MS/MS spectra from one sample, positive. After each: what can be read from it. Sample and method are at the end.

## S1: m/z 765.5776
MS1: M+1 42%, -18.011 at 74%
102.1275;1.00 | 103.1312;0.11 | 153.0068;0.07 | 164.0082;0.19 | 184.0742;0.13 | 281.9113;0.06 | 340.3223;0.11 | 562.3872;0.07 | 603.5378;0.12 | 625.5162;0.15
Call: No confident match or formula. Observed at 14.6 min. Collision energy 30.

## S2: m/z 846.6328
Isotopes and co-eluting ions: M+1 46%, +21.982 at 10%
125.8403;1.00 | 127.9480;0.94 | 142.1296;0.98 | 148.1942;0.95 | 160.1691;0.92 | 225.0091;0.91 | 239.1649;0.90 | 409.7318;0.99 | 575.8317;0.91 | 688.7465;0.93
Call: Unassigned. Observed at 14.6 min. Collision energy 30.

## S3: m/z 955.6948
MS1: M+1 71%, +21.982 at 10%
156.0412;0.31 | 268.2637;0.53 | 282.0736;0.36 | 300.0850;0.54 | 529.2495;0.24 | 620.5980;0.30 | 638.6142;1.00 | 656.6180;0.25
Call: No annotation. Observed at 14.9 min. Collision energy 30.

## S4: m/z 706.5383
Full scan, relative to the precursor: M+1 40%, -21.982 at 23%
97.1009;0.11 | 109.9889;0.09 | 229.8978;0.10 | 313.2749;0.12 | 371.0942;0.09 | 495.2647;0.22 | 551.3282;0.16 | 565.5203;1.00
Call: Level 3: PE 33:0 | C38H76NO8P | [M+H]+. Observed at 14.9 min. Collision energy 30.
Peaks:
  313.2749 C22H35N+•
  97.1009 C7H13+

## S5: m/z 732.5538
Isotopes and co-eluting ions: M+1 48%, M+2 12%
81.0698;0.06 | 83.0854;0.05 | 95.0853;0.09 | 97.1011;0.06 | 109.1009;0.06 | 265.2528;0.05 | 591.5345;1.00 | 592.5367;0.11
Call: PE 35:1, C40H78NO8P, [M+H]+; phosphatidylethanolamine by its class-specific fragments. Observed at 14.9 min. Collision energy 30.
Peaks:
  591.5345 C38H71O4+
  265.2528 C18H33O+
  109.1009 C8H13+
  97.1011 C7H13+
  95.0853 C7H11+
  83.0854 C6H11+
  81.0698 C6H9+

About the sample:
Sample origin: Caenorhabditis elegans
MS platform: Thermo Orbitrap ID-X Tribrid
Sample: medium: NGM plates with OP50, 51 mM NaCl; method: positive mode lipidomics, C18; material: whole worms (day 1 adults); time: day 1 adult; genotype: osm-8(dr170) mutant; chromatography: Reversed phase; Thermo Accucore Vanquish C18+ UHPLC (100 x 2.1mm, 1.5um)
Title: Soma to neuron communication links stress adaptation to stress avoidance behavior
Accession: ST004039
